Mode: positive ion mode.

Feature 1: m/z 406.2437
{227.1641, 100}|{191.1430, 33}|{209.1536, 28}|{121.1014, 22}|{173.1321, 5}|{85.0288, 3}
Ion C19H36NO8+, likely [M+NH4]+ of C19H32O8; structure open. (p = 0.99). Elutes at 4.4 min.
Fragment ions: 121.1014: C9H13+; 173.1321: C13H17+; 191.1430: C13H19O+; 209.1536: C13H21O2+; 227.1641: C13H23O3+

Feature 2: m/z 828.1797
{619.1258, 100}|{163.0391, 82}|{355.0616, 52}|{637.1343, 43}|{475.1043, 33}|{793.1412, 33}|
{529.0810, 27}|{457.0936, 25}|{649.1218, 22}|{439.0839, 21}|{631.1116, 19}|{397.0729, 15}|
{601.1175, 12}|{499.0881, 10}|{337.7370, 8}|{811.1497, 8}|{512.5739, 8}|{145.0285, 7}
No confident match or formula. Elutes at 4.8 min.

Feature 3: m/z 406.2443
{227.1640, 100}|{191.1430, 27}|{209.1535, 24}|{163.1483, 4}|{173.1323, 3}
Ion C19H36NO8+, likely [M+NH4]+ of C19H32O8; structure open. (p = 0.98). Elutes at 4.6 min.
Fragment ions: 163.1483: C12H19+; 191.1430: C13H19O+; 209.1535: C13H21O2+; 227.1640: C13H23O3+

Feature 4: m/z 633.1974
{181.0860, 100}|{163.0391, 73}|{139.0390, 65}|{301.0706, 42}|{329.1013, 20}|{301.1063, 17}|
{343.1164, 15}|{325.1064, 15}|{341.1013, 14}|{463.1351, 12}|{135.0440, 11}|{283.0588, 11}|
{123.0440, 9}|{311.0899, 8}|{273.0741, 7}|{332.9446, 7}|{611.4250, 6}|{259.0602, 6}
Ion C34H33O12+, likely [M+H]+ of C34H32O12; structure open. (p = 0.95). Elutes at 4.7 min.
Fragment ions: 123.0440: C7H7O2+; 135.0440: C8H7O2+; 139.0390: C7H7O3+; 163.0391: C9H7O3+; 181.0860: C10H13O3+; 259.0602: C14H11O5+; 301.0706: C16H13O6+; 301.1063: C17H17O5+; 325.1064: C19H17O5+; 329.1013: C18H17O6+; 341.1013: C19H17O6+

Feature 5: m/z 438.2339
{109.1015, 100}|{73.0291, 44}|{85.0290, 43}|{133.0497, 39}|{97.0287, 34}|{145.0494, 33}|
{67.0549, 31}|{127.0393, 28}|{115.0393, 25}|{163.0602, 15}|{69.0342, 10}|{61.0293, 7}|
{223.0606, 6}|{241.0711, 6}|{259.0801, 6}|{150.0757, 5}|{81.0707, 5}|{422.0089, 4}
Level 3: related to the [M+NH4]+ ion of 1-Octen-3-yl primeveroside, C=CC(CCCCC)OC1OC(COC2OCC(O)C(O)C2O)C(O)C(O)C1O, with -H2 (-2.0157 Da). Formula C19H32O10, [M+NH4]+. The formula is firmer than the structure. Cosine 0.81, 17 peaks. Elutes at 4.8 min.
Fragment ions: 61.0293: C2H5O2+; 67.0549: C5H7+; 69.0342: C4H5O+; 73.0291: C3H5O2+; 81.0707: C6H9+; 85.0290: C4H5O2+; 97.0287: C5H5O2+; 109.1015: C8H13+; 115.0393: C5H7O3+; 127.0393: C6H7O3+; 133.0497: C5H9O4+; 145.0494: C6H9O4+; 150.0757: C5H12NO4+; 163.0602: C6H11O5+; 223.0606: C11H11O5+

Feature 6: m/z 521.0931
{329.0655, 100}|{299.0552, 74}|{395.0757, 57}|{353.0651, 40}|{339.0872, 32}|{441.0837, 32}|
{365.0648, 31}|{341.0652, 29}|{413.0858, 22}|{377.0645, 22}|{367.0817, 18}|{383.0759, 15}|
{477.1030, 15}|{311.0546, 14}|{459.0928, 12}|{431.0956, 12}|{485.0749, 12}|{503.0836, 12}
The ion is C23H21O14+. (p = 1.00). Elutes at 4.5 min.
Fragment ions: 299.0552: C16H11O6+; 311.0546: C17H11O6+; 329.0655: C17H13O7+; 339.0872: C19H15O6+; 341.0652: C18H13O7+; 353.0651: C19H13O7+; 365.0648: C20H13O7+; 367.0817: C20H15O7+; 377.0645: C21H13O7+; 383.0759: C20H15O8+; 395.0757: C21H15O8+; 413.0858: C21H17O9+; 441.0837: C22H17O10+; 459.0928: C22H19O11+; 477.1030: C22H21O12+; 503.0836: C23H19O13+

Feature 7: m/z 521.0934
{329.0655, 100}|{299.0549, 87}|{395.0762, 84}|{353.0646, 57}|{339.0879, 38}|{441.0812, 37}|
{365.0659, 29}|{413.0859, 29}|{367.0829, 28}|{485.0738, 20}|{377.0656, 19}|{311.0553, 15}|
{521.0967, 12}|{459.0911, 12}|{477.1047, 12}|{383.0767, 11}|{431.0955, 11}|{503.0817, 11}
Ion C23H21O14+, likely [M+H]+ of C23H20O14; structure open. (p = 1.00). Elutes at 4.5 min.
Possible structures for C23H20O14 [M+H]+ (probability): O=C(O)C(=O)OCC1OC(c2c(O)cc3oc(-c4ccc(O)c(O)c4)cc(=O)c3c2O)C(O)C(O)C1O (in silico) 14%; something else 86%
Fragment ions: 299.0549: C16H11O6+; 311.0553: C17H11O6+; 329.0655: C17H13O7+; 339.0879: C19H15O6+; 353.0646: C19H13O7+; 365.0659: C20H13O7+; 367.0829: C20H15O7+; 377.0656: C21H13O7+; 383.0767: C20H15O8+; 395.0762: C21H15O8+; 413.0859: C21H17O9+; 441.0812: C22H17O10+; 459.0911: C22H19O11+; 477.1047: C22H21O12+; 485.0738: C23H17O12+; 503.0817: C23H19O13+; 521.0967: C23H21O14+ precursor

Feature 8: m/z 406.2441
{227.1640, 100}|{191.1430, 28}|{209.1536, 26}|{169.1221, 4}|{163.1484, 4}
Ion C19H36NO8+, likely [M+NH4]+ of C19H32O8; structure open. (p = 0.97). Elutes at 4.6 min.
Fragment ions: 163.1484: C12H19+; 169.1221: C10H17O2+; 191.1430: C13H19O+; 209.1536: C13H21O2+; 227.1640: C13H23O3+

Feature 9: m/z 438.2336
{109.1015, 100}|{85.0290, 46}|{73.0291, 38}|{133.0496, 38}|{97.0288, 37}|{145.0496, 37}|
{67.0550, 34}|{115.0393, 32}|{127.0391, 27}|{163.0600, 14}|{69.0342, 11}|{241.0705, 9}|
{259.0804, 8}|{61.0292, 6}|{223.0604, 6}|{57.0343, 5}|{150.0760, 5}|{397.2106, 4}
Level 3: related to the [M+NH4]+ ion of 1-Octen-3-yl primeveroside, C=CC(CCCCC)OC1OC(COC2OCC(O)C(O)C2O)C(O)C(O)C1O, with -H2 (-2.0157 Da). Likely C19H32O10, observed as [M+NH4]+. The scaffold is a hypothesis. Elutes at 4.8 min.
Fragment ions: 57.0343: C3H5O+; 61.0292: C2H5O2+; 67.0550: C5H7+; 69.0342: C4H5O+; 73.0291: C3H5O2+; 85.0290: C4H5O2+; 97.0288: C5H5O2+; 109.1015: C8H13+; 115.0393: C5H7O3+; 127.0391: C6H7O3+; 133.0496: C5H9O4+; 145.0496: C6H9O4+; 150.0760: C5H12NO4+; 163.0600: C6H11O5+; 223.0604: C11H11O5+

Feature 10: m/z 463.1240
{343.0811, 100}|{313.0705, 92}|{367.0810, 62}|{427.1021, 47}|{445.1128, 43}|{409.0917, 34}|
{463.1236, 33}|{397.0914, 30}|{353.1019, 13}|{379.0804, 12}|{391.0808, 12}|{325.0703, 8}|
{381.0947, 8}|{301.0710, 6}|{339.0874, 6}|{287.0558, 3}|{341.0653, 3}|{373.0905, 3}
The ion is C22H23O11+. (p = 1.00). Elutes at 4.6 min.
Fragment ions: 301.0710: C16H13O6+; 313.0705: C17H13O6+; 325.0703: C18H13O6+; 339.0874: C19H15O6+; 343.0811: C18H15O7+; 353.1019: C20H17O6+; 367.0810: C20H15O7+; 379.0804: C21H15O7+; 391.0808: C22H15O7+; 397.0914: C21H17O8+; 409.0917: C22H17O8+; 427.1021: C22H19O9+; 445.1128: C22H21O10+; 463.1236: C22H23O11+ precursor

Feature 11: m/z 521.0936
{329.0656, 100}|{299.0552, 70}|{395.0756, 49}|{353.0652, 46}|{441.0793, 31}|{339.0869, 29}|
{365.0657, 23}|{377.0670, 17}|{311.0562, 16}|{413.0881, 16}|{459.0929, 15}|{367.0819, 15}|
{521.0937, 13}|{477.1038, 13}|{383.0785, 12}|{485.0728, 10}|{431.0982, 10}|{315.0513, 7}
Ion C23H21O14+, likely [M+H]+ of C23H20O14; structure open. (p = 0.99). Elutes at 4.6 min.
Possible structures for C23H20O14 [M+H]+ (probability): O=C(O)C(=O)OCC1OC(c2c(O)cc3oc(-c4ccc(O)c(O)c4)cc(=O)c3c2O)C(O)C(O)C1O (in silico) 14%; something else 86%
Fragment ions: 299.0552: C16H11O6+; 311.0562: C17H11O6+; 315.0513: C16H11O7+; 329.0656: C17H13O7+; 339.0869: C19H15O6+; 353.0652: C19H13O7+; 365.0657: C20H13O7+; 367.0819: C20H15O7+; 377.0670: C21H13O7+; 383.0785: C20H15O8+; 395.0756: C21H15O8+; 413.0881: C21H17O9+; 431.0982: C21H19O10+; 459.0929: C22H19O11+; 477.1038: C22H21O12+; 485.0728: C23H17O12+; 521.0937: C23H21O14+ precursor

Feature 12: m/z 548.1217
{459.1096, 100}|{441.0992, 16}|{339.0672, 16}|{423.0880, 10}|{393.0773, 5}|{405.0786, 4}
Not annotated. Elutes at 4.7 min.

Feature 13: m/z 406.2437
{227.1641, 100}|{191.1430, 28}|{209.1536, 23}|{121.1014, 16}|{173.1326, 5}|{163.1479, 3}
Ion C19H36NO8+, likely [M+NH4]+ of C19H32O8; structure open. (p = 0.99). Elutes at 4.4 min.
Fragment ions: 121.1014: C9H13+; 173.1326: C13H17+; 191.1430: C13H19O+; 209.1536: C13H21O2+; 227.1641: C13H23O3+

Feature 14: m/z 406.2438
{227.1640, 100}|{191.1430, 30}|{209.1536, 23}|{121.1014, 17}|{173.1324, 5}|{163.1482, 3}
Ion C19H36NO8+, likely [M+NH4]+ of C19H32O8; structure open. (p = 0.99). Elutes at 4.4 min.
Fragment ions: 121.1014: C9H13+; 173.1324: C13H17+; 191.1430: C13H19O+; 209.1536: C13H21O2+; 227.1640: C13H23O3+

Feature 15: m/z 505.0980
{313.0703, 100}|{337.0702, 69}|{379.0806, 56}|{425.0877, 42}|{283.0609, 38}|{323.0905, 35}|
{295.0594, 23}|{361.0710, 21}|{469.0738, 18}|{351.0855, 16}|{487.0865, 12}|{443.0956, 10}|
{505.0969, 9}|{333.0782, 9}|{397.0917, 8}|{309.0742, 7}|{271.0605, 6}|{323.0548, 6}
Ion C23H21O13+, likely [M+H]+ of C23H20O13; structure open. (p = 0.99). Elutes at 4.4 min.
Possible structures for C23H20O13 [M+H]+ (probability): O=C(O)C(=O)OCC1OC(c2c(O)cc3oc(-c4ccc(O)cc4)cc(=O)c3c2O)C(O)C(O)C1O (in silico) 17%; something else 83%
Fragment ions: 271.0605: C15H11O5+; 283.0609: C16H11O5+; 295.0594: C17H11O5+; 313.0703: C17H13O6+; 323.0548: C18H11O6+; 323.0905: C19H15O5+; 337.0702: C19H13O6+; 351.0855: C20H15O6+; 361.0710: C21H13O6+; 379.0806: C21H15O7+; 397.0917: C21H17O8+; 425.0877: C22H17O9+; 487.0865: C23H19O12+; 505.0969: C23H21O13+ precursor

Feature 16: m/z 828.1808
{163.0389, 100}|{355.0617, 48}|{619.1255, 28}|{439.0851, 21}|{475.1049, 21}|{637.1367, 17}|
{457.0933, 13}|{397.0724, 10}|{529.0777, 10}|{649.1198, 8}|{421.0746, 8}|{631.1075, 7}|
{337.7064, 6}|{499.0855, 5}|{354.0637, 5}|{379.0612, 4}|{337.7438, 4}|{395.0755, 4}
No confident match or formula. Elutes at 4.8 min.

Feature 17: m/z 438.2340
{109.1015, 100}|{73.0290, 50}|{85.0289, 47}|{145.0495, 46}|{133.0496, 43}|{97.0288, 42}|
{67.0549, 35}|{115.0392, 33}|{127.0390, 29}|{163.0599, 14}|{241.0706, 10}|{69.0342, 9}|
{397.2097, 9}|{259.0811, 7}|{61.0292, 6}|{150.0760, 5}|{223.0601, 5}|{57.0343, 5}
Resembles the [M+NH4]+ spectrum of 1-Octen-3-yl primeveroside (C=CC(CCCCC)OC1OC(COC2OCC(O)C(O)C2O)C(O)C(O)C1O, m/z 440.2490); the precursor differs by -H2. Formula C19H32O10, [M+NH4]+. The link is tentative. Elutes at 4.8 min.
Fragment ions: 57.0343: C3H5O+; 61.0292: C2H5O2+; 67.0549: C5H7+; 69.0342: C4H5O+; 73.0290: C3H5O2+; 85.0289: C4H5O2+; 97.0288: C5H5O2+; 109.1015: C8H13+; 115.0392: C5H7O3+; 127.0390: C6H7O3+; 133.0496: C5H9O4+; 145.0495: C6H9O4+; 150.0760: C5H12NO4+; 163.0599: C6H11O5+; 223.0601: C11H11O5+

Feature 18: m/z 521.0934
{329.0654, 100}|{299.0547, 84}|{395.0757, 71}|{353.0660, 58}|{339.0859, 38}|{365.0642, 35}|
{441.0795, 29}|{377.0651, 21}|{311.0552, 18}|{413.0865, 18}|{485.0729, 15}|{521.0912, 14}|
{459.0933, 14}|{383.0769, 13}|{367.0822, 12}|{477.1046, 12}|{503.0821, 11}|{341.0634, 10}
Ion C23H21O14+, likely [M+H]+ of C23H20O14; structure open. (p = 0.99). Elutes at 4.6 min.
Possible structures for C23H20O14 [M+H]+ (probability): O=C(O)C(=O)OCC1OC(c2c(O)cc3oc(-c4ccc(O)c(O)c4)cc(=O)c3c2O)C(O)C(O)C1O (in silico) 14%; something else 86%
Fragment ions: 299.0547: C16H11O6+; 311.0552: C17H11O6+; 329.0654: C17H13O7+; 339.0859: C19H15O6+; 353.0660: C19H13O7+; 367.0822: C20H15O7+; 377.0651: C21H13O7+; 383.0769: C20H15O8+; 395.0757: C21H15O8+; 413.0865: C21H17O9+; 459.0933: C22H19O11+; 477.1046: C22H21O12+; 485.0729: C23H17O12+; 503.0821: C23H19O13+; 521.0912: C23H21O14+ precursor

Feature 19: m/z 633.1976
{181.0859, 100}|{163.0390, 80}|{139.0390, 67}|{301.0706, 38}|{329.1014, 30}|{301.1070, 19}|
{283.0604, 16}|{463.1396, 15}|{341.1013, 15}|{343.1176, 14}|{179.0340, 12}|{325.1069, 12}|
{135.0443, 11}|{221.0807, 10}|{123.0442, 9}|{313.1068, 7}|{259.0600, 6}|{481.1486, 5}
Ion C34H33O12+, likely [M+H]+ of C34H32O12; structure open. (p = 0.97). Elutes at 4.7 min.
Fragment ions: 123.0442: C7H7O2+; 135.0443: C8H7O2+; 139.0390: C7H7O3+; 163.0390: C9H7O3+; 179.0340: C9H7O4+; 181.0859: C10H13O3+; 221.0807: C12H13O4+; 259.0600: C14H11O5+; 283.0604: C16H11O5+; 301.0706: C16H13O6+; 301.1070: C17H17O5+; 313.1068: C18H17O5+; 325.1069: C19H17O5+; 329.1014: C18H17O6+; 341.1013: C19H17O6+; 343.1176: C19H19O6+; 463.1396: C26H23O8+; 481.1486: C26H25O9+

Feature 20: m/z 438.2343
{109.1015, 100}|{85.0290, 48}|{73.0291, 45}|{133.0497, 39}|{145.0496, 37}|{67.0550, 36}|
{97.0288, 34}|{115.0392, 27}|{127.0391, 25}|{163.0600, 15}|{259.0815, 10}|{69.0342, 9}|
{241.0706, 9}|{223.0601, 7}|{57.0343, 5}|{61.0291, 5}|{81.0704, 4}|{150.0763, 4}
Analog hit: 1-Octen-3-yl primeveroside | C=CC(CCCCC)OC1OC(COC2OCC(O)C(O)C2O)C(O)C(O)C1O | [M+NH4]+ | delta -2.0157 | -H2. Formula C19H32O10, [M+NH4]+. The link is tentative. Elutes at 4.7 min.
Fragment ions: 57.0343: C3H5O+; 61.0291: C2H5O2+; 67.0550: C5H7+; 69.0342: C4H5O+; 73.0291: C3H5O2+; 81.0704: C6H9+; 85.0290: C4H5O2+; 97.0288: C5H5O2+; 109.1015: C8H13+; 115.0392: C5H7O3+; 127.0391: C6H7O3+; 133.0497: C5H9O4+; 145.0496: C6H9O4+; 150.0763: C5H12NO4+; 163.0600: C6H11O5+; 223.0601: C11H11O5+

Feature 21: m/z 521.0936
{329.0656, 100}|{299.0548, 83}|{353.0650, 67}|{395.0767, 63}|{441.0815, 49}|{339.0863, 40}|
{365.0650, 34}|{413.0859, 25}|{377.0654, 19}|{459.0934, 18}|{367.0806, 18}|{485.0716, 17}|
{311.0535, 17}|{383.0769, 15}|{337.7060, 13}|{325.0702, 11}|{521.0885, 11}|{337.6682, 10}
The ion is C23H21O14+. (p = 1.00). Elutes at 4.6 min.
Fragment ions: 299.0548: C16H11O6+; 325.0702: C18H13O6+; 329.0656: C17H13O7+; 339.0863: C19H15O6+; 353.0650: C19H13O7+; 365.0650: C20H13O7+; 367.0806: C20H15O7+; 377.0654: C21H13O7+; 383.0769: C20H15O8+; 395.0767: C21H15O8+; 413.0859: C21H17O9+; 441.0815: C22H17O10+; 459.0934: C22H19O11+; 485.0716: C23H17O12+; 521.0885: C23H21O14+ precursor

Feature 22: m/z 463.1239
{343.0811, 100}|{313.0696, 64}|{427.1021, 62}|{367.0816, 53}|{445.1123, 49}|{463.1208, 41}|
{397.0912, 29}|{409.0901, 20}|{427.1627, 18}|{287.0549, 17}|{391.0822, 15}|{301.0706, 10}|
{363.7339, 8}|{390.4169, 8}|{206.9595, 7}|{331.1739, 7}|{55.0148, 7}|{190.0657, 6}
The ion is C22H23O11+. (p = 1.00). Elutes at 4.6 min.
Fragment ions: 287.0549: C15H11O6+; 301.0706: C16H13O6+; 313.0696: C17H13O6+; 343.0811: C18H15O7+; 367.0816: C20H15O7+; 391.0822: C22H15O7+; 397.0912: C21H17O8+; 427.1021: C22H19O9+; 445.1123: C22H21O10+; 463.1208: C22H23O11+ precursor

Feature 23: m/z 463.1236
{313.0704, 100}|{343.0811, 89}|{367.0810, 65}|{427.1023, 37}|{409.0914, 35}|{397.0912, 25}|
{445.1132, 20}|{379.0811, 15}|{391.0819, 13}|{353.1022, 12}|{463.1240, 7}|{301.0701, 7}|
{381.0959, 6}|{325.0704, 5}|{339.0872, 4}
The ion is C22H23O11+. (p = 1.00). Elutes at 4.5 min.
Fragment ions: 301.0701: C16H13O6+; 313.0704: C17H13O6+; 325.0704: C18H13O6+; 339.0872: C19H15O6+; 343.0811: C18H15O7+; 353.1022: C20H17O6+; 367.0810: C20H15O7+; 379.0811: C21H15O7+; 381.0959: C21H17O7+; 391.0819: C22H15O7+; 397.0912: C21H17O8+; 409.0914: C22H17O8+; 427.1023: C22H19O9+; 445.1132: C22H21O10+; 463.1240: C22H23O11+ precursor

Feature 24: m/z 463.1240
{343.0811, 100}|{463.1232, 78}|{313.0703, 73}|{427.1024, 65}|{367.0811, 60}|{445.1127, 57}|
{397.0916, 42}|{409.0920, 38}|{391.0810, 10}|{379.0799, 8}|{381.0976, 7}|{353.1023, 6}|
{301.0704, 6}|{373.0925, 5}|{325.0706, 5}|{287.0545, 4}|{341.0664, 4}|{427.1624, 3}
The ion is C22H23O11+. Class: Flavonoids. (p = 1.00). Elutes at 4.6 min.
Fragment ions: 287.0545: C15H11O6+; 301.0704: C16H13O6+; 313.0703: C17H13O6+; 325.0706: C18H13O6+; 343.0811: C18H15O7+; 353.1023: C20H17O6+; 367.0811: C20H15O7+; 373.0925: C19H17O8+; 379.0799: C21H15O7+; 381.0976: C21H17O7+; 391.0810: C22H15O7+; 397.0916: C21H17O8+; 409.0920: C22H17O8+; 427.1024: C22H19O9+; 445.1127: C22H21O10+; 463.1232: C22H23O11+ precursor

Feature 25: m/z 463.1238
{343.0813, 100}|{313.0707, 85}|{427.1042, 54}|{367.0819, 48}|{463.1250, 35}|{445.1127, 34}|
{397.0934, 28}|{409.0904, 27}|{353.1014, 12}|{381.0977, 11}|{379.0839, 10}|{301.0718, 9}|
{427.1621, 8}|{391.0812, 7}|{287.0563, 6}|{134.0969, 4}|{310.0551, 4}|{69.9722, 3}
The ion is C22H23O11+. (p = 1.00). Elutes at 4.6 min.
Fragment ions: 287.0563: C15H11O6+; 301.0718: C16H13O6+; 313.0707: C17H13O6+; 343.0813: C18H15O7+; 353.1014: C20H17O6+; 367.0819: C20H15O7+; 381.0977: C21H17O7+; 391.0812: C22H15O7+; 397.0934: C21H17O8+; 409.0904: C22H17O8+; 427.1042: C22H19O9+; 445.1127: C22H21O10+; 463.1250: C22H23O11+ precursor

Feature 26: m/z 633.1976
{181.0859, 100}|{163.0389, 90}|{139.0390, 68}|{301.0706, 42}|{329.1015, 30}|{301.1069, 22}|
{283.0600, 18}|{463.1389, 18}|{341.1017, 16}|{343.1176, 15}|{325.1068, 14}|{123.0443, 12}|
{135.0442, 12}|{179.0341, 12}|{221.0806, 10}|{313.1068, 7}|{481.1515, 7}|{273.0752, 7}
Ion C34H33O12+, likely [M+H]+ of C34H32O12; structure open. (p = 0.97). Elutes at 4.7 min.
Fragment ions: 123.0443: C7H7O2+; 135.0442: C8H7O2+; 139.0390: C7H7O3+; 163.0389: C9H7O3+; 179.0341: C9H7O4+; 181.0859: C10H13O3+; 221.0806: C12H13O4+; 273.0752: C15H13O5+; 283.0600: C16H11O5+; 301.0706: C16H13O6+; 301.1069: C17H17O5+; 313.1068: C18H17O5+; 325.1068: C19H17O5+; 329.1015: C18H17O6+; 341.1017: C19H17O6+; 343.1176: C19H19O6+; 463.1389: C26H23O8+; 481.1515: C26H25O9+

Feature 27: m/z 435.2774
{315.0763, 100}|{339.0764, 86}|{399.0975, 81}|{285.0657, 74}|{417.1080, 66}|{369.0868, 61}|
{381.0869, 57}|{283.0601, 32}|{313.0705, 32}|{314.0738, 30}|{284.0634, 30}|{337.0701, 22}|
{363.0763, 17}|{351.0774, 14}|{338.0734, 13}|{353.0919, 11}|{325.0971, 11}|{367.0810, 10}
Unassigned. Elutes at 4.4 min.

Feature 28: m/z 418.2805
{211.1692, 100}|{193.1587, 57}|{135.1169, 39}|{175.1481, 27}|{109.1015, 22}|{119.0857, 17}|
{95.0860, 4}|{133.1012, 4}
The ion is C21H40NO7+. (p = 0.94). Elutes at 4.8 min.
Fragment ions: 109.1015: C8H13+; 119.0857: C9H11+; 135.1169: C10H15+; 175.1481: C13H19+; 193.1587: C13H21O+; 211.1692: C13H23O2+

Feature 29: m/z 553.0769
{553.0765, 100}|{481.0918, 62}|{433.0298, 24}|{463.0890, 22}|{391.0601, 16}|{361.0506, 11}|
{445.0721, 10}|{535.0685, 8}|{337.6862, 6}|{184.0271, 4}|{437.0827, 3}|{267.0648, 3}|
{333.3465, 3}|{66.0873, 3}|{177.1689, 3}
No annotation. Elutes at 4.7 min.

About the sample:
Organism: Begonia
Acquired on: Orbitrap Fusion
Study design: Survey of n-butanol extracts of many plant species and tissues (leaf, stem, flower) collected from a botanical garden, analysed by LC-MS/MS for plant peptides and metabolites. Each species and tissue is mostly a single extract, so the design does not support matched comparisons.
Setting: botanical garden, adult live plants
Material: leaf
Title: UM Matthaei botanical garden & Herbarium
